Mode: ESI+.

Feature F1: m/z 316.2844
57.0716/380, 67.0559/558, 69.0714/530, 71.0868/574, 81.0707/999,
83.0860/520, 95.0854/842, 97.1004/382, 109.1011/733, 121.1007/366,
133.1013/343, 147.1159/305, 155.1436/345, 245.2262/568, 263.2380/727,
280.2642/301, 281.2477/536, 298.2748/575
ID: Fragment formulas: 298.2748 C18H36NO2+, 263.2380 C18H31O+, 109.1011 C8H13+, 95.0854 C7H11+, 81.0707 C6H9+, 71.0868 C5H11+. Composition C18H38NO3+; not identified further. Confidence 1.00. Retention 6.5 min.

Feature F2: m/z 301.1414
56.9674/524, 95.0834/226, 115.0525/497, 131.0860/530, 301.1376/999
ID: Composition C16H22NaO4+; not identified further. Confidence 0.91. Retention 6.9 min.
Structure candidates for C16H22O4 [M+Na]+, most likely first: diethyl 2-ethyl-2-(4-methylphenyl)propanedioate, CCOC(=O)C(CC)(C(=O)OCC)c1ccc(C)cc1, p=13% | something else, p=87%

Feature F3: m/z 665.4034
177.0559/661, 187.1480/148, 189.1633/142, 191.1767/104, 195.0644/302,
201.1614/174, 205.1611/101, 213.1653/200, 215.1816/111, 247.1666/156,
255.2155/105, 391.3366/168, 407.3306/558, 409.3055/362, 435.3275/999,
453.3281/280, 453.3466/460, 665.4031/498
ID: Assigned ions: 435.3275 C30H43O2+, 407.3306 C29H43O+, 195.0644 C10H11O4+, 177.0559 C10H9O3+. Likely formula C40H56O8 ([M+H]+, ion C40H57O8+). Confidence 0.92. Retention 7.0 min.
Structure candidates for C40H56O8 [M+H]+, most likely first: 3-O-trans-Feruloyleuscaphic acid, COc1cc(C=CC(=O)OC2C(O)CC3(C)C(CCC4(C)C3CC=C3C5C(C(=O)O)(CCC(C)C5(C)O)CCC34C)C2(C)C)ccc1O, p=8% | COc1cc(C=CC(=O)OCC2(C)C(O)CCC3(C)C2CCC2(C)C3CC=C3C4C(C(=O)O)(CCC(C)C4(C)O)CCC32C)ccc1O, p=4% | something else, p=88%

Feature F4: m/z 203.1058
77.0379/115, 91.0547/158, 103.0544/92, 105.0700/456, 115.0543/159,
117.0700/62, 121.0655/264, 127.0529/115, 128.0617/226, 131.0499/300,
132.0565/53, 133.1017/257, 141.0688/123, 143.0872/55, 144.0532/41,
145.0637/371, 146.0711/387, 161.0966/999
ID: Fragment formulas: 161.0966 C11H13O+, 131.0499 C9H7O+, 121.0655 C8H9O+, 105.0700 C8H9+. Composition C13H15O2+; not identified further. Confidence 1.00. Retention 6.8 min.

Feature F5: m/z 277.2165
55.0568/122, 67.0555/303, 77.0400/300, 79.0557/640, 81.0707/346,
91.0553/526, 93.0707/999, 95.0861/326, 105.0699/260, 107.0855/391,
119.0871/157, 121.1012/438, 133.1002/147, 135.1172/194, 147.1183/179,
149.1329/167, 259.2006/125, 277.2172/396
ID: Fragments: 93.0707 C7H9+, 91.0553 C7H7+, 79.0557 C6H7+. Composition C18H29O2+; not identified further. Confidence 1.00. Retention 7.2 min.

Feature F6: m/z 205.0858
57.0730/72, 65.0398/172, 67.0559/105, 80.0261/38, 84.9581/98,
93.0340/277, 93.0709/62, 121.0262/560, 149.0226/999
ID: Composition C12H13O3+; not identified further. Confidence 1.00. Retention 7.0 min.

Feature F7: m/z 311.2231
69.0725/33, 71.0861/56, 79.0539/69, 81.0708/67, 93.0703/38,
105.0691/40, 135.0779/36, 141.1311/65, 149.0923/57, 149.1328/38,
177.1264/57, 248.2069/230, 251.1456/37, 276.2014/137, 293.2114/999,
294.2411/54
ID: Main product ions: 293.2114 C18H29O3+, 81.0708 C6H9+, 79.0539 C6H7+, 71.0861 C5H11+. Likely formula C18H30O4 ([M+H]+, ion C18H31O4+). Confidence 0.96. Retention 6.6 min.

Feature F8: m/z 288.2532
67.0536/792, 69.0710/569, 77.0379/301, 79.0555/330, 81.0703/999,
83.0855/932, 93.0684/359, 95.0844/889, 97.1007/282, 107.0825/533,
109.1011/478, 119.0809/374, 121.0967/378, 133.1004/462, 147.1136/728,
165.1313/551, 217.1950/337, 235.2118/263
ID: Assigned ions: 133.1004 C10H13+, 109.1011 C8H13+, 83.0855 C6H11+, 81.0703 C6H9+, 69.0710 C5H9+, 67.0536 C5H7+. Composition C16H34NO3+; not identified further. Confidence 0.96. Retention 7.2 min.

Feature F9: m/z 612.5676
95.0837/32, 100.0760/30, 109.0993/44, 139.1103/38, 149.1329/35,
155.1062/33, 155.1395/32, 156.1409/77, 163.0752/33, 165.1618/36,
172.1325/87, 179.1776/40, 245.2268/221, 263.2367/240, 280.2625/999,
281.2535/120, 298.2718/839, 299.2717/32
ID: Composition C36H74N3O4+; not identified further. This ion alone may not settle the call. Confidence 0.93. Retention 7.6 min.

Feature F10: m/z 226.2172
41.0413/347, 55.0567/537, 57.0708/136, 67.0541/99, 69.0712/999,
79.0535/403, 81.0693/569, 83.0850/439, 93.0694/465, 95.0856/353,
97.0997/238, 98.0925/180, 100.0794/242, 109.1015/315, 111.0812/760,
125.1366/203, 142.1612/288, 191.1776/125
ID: Main product ions: 111.0812 C7H11O+, 93.0694 C7H9+, 81.0693 C6H9+, 69.0712 C5H9+. Composition C14H28NO+; not identified further. Confidence 0.99. Retention 7.3 min.

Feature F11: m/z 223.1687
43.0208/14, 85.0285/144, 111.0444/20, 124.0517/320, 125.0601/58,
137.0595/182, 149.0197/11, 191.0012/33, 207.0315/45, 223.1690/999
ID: Fragments: 137.0595 C8H9O2+, 125.0601 C7H9O2+, 111.0444 C6H7O2+, 85.0285 C4H5O2+. Likely formula C14H22O2 ([M+H]+, ion C14H23O2+). Confidence 0.99. Retention 6.8 min.

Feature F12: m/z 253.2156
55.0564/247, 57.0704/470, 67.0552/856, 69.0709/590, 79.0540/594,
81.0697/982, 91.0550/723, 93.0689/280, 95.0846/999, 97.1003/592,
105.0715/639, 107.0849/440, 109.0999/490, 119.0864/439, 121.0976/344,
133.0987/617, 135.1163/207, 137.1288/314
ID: Fragment formulas: 95.0846 C7H11+, 81.0697 C6H9+, 67.0552 C5H7+. Composition C16H29O2+; not identified further. Confidence 1.00. Retention 6.8 min.

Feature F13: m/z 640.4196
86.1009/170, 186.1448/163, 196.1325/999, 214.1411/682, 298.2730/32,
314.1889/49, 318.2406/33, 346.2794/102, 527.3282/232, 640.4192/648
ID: [M+H]+, C33H57N3O9, CC(C)C1OC(=O)C(C(C)C)N(C)C(=O)C(C(C)C)OC(=O)C(C(C)C)N(C)C(=O)C(C(C)C)OC(=O)C(C(C)C)N(C)C1=O, Enniatin B [level 2]. Compound class: Organic acids and derivatives > Peptidomimetics. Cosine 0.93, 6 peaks. Retention 7.3 min.

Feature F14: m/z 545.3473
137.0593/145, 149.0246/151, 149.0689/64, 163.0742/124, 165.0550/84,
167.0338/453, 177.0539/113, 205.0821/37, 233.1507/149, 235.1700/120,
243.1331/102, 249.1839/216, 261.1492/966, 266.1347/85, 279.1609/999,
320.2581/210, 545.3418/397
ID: Fragment formulas: 279.1609 C16H23O4+, 261.1492 C16H21O3+, 249.1839 C16H25O2+, 167.0338 C8H7O4+. Likely formula C32H48O7 ([M+H]+, ion C32H49O7+). Likely class: Benzene and substituted derivatives. Confidence 0.98. Retention 7.4 min.

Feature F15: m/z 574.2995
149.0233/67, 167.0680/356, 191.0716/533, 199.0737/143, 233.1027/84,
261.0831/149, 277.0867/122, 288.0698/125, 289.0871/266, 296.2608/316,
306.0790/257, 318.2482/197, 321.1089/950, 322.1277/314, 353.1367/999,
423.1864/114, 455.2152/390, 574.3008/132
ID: Assigned ions: 353.1367 C21H21O5+, 296.2608 C18H34NO2+, 191.0716 C11H11O3+. Composition C31H44NO9+; not identified further. Likely class: 2-arylbenzofuran flavonoids. Confidence 0.98. Retention 6.9 min.

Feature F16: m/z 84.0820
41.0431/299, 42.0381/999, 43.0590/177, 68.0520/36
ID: Unknown. Retention 7.2 min.

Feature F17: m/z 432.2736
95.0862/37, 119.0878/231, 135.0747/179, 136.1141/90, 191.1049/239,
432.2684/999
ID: Not annotated. Retention 6.9 min.

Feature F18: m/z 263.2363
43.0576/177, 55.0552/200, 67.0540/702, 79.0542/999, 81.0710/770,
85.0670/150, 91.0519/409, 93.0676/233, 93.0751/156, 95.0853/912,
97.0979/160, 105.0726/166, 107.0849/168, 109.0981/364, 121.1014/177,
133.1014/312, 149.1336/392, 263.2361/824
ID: Peaks explained: 95.0853 C7H11+, 79.0542 C6H7+. Composition C18H31O+; not identified further. Likely class: Fatty Acyls. Confidence 1.00. Retention 6.8 min.

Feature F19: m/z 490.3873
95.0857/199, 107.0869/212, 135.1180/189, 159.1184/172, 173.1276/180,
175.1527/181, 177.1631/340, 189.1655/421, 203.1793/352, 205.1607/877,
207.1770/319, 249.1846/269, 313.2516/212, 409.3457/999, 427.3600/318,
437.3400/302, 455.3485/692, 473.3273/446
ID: Fragments: 427.3600 C29H47O2+, 409.3457 C29H45O+, 205.1607 C14H21O+, 203.1793 C15H23+, 189.1655 C14H21+, 177.1631 C13H21+. [M+NH4]+ of C30H48O4: Maslinic acid, CC1(C)CCC2(C(=O)O)CCC3(C)C(=CCC4C5(C)CC(O)C(O)C(C)(C)C5CCC43C)C2C1, or an isomer much like it. Likely class: Prenol lipids. Confidence 0.93. Retention 7.6 min.
Structure candidates for C30H48O4 [M+NH4]+, most likely first: Maslinic acid, CC1(C)CCC2(C(=O)O)CCC3(C)C(=CCC4C5(C)CC(O)C(O)C(C)(C)C5CCC43C)C2C1, p=46% | Corosolic acid, CC1CCC2(C(=O)O)CCC3(C)C(=CCC4C5(C)CC(O)C(O)C(C)(C)C5CCC43C)C2C1C, p=26% | Hederagenin, CC1(C)CCC2(C(=O)O)CCC3(C)C(=CCC4C5(C)CCC(O)C(C)(CO)C5CCC43C)C2C1, p=7% | CC1(C)CCC2(C=O)CCC3(C)C(=CCC4C5(C)CC(O)C(O)C(C)(C)C5CCC43C)C2C1O, p=3% | something else, p=18%

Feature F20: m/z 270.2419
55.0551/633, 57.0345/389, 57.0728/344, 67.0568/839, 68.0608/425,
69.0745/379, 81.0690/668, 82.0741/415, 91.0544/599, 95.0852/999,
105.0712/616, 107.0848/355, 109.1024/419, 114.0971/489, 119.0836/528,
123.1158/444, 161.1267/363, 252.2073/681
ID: Assigned ions: 95.0852 C7H11+, 81.0690 C6H9+. Composition C16H32NO2+; not identified further. Confidence 0.97. Retention 6.8 min.

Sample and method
Source given for the study: unidentified soil organisms
Instrument: TripleTOF 5600
Method: positive mode, TripleTOF 5600
Material: soil
Dataset: Nitrogen deposition soil samples
